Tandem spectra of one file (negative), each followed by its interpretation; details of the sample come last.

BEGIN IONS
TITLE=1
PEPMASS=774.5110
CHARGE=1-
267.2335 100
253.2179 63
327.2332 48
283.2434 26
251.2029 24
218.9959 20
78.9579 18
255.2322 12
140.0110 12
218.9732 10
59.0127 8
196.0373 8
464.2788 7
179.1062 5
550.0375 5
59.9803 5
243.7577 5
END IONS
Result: Fragment formulas: 283.2434 C21H31-, 267.2335 C17H31O2-, 253.2179 C16H29O2-. phosphatidylethanolamine; PE 17:1_22:6; C44H74NO8P; [M-H]-. Eluted at 9.4 min.

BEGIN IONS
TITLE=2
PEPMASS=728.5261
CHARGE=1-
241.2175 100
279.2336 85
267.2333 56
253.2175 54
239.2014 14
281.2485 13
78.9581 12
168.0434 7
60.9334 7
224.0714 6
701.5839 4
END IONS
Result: Main product ions: 279.2336 C18H31O2-, 267.2333 C17H31O2-, 241.2175 C15H29O2-. C40H75NO8P-; most likely C40H76NO8P as [M-H]-. No structure assigned. Class: Glycerophospholipids. Eluted at 9.5 min.

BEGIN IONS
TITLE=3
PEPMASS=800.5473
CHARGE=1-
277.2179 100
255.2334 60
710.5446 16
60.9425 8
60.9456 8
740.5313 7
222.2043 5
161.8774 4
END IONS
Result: Assigned ions: 277.2179 C18H29O2-, 255.2334 C16H31O2-. [M+HCOO]- of PC 16:0_18:3, C42H78NO8P (rule-based lipid annotation). Double-bond positions are not determined. Eluted at 9.5 min.

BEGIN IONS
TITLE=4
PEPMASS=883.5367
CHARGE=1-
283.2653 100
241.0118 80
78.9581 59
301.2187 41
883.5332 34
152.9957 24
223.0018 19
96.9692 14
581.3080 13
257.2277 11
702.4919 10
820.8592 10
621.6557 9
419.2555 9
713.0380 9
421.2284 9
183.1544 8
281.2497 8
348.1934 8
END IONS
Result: Assigned ions: 301.2187 C20H29O2-, 283.2653 C18H35O2-, 223.0018 C6H8O7P-, 152.9957 C3H6O5P-. Lipid: PI 18:0_20:5 (C47H81O13P, [M-H]-). Eluted at 9.5 min.

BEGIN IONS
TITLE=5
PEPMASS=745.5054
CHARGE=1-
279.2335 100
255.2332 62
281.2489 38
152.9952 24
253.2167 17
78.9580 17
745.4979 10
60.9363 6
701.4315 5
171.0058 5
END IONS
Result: Peaks explained: 281.2489 C18H33O2-, 279.2335 C18H31O2-, 255.2332 C16H31O2-. PG 16:0_18:2, C40H75O10P, [M-H]-; phosphatidylglycerol (or its isomer BMP) by its class-specific fragments. Eluted at 9.5 min.

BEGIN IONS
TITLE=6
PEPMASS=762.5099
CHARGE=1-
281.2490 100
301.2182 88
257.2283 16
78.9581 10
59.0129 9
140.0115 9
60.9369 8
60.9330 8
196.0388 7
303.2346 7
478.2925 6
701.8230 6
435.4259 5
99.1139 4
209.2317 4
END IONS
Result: Fragment formulas: 303.2346 C20H31O2-, 301.2182 C20H29O2-, 281.2490 C18H33O2-, 257.2283 C19H29-, 196.0388 C5H11NO5P-, 140.0115 C2H7NO4P-. phosphatidylethanolamine; PE 18:1_20:5; C43H74NO8P; [M-H]-. Double-bond positions are not determined. Eluted at 9.5 min.

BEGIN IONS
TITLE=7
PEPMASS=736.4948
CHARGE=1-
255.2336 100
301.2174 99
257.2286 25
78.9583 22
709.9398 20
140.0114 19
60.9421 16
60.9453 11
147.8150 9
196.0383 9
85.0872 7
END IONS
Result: Fragments are those of a phosphatidylethanolamine. Mass fits PE 16:0_20:5, C41H72NO8P, as [M-H]-. Eluted at 9.6 min.

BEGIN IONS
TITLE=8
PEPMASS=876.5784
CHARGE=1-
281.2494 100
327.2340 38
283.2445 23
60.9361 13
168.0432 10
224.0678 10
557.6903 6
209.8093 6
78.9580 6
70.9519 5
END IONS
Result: Peaks explained: 327.2340 C22H31O2-, 283.2445 C21H31-, 281.2494 C18H33O2-, 168.0432 C4H11NO4P-. C49H83NO10P-; most likely C48H82NO8P as [M+HCOO]-. No structure assigned. Eluted at 9.6 min.

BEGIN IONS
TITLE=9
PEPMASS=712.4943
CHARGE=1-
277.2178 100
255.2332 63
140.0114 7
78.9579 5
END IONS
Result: Fragments: 277.2178 C18H29O2-, 255.2332 C16H31O2-. Level 3: PE 16:0_18:3 | C39H72NO8P | [M-H]-. Eluted at 9.6 min.

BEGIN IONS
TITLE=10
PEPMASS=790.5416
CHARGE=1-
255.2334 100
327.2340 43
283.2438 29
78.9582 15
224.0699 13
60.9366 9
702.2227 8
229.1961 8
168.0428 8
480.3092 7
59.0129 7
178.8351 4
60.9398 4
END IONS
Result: Assigned ions: 327.2340 C22H31O2-, 255.2334 C16H31O2-. C45H77NO8P-; most likely C45H78NO8P as [M-H]-. No structure assigned. Class: Glycerophospholipids. Eluted at 9.6 min.
Candidates for C45H78NO8P [M-H]-, with the chance of each: PE-NMe2(16:0/22:6(4Z,7Z,10Z,13Z,16Z,19Z)), CCC=CCC=CCC=CCC=CCC=CCC=CCCC(=O)OC(COC(=O)CCCCCCCCCCCCCCC)COP(=O)(O)OCCN(C)C: 22%; PE-NMe2(22:6(4Z,7Z,10Z,13Z,16Z,19Z)/16:0), CCC=CCC=CCC=CCC=CCC=CCC=CCCC(=O)OCC(COP(=O)(O)OCCN(C)C)OC(=O)CCCCCCCCCCCCCCC: 17%; other: 61%

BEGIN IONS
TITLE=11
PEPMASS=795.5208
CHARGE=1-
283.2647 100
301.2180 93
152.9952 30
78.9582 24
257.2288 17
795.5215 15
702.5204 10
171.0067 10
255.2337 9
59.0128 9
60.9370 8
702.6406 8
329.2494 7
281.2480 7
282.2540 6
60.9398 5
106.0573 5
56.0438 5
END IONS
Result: phosphatidylglycerol (or its isomer BMP); PG 18:0_20:5; C44H77O10P; [M-H]-. Chain lengths come from the fragments; sn-positions and double-bond positions are open. Eluted at 9.6 min.

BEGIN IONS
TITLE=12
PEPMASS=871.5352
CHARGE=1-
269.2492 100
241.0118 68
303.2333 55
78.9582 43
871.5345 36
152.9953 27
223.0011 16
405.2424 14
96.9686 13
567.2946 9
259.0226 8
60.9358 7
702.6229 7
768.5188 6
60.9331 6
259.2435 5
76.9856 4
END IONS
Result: Peaks explained: 567.2946 C26H48O11P-, 405.2424 C20H38O6P-, 303.2333 C20H31O2-, 269.2492 C17H33O2-. Fragments are those of a phosphatidylinositol. Mass fits PI 17:0_20:4, C46H81O13P, as [M-H]-. Double-bond positions are not determined. Eluted at 9.6 min.

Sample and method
Sample origin: Danio rerio
Instrument: Thermo Q Exactive HF-X Orbitrap
Preparation in this study: Whole zebrafish (4 weeks) homogenized in MTBE/methanol/water; upper phase dried, reconstituted in IPA. Reversed-phase C18 UPLC, Q Exactive, positive/negative switching, data-dependent MS/MS; LipidSearch.
Sample: time: 4 weeks; material: muscle; method: reversed phase C18, positive/negative switching, lipidomics; genotype: wild type; chromatography: Reversed phase; ACQUITY UPLC BEH C18 (100 x 2.1mm,1.7um)
Study: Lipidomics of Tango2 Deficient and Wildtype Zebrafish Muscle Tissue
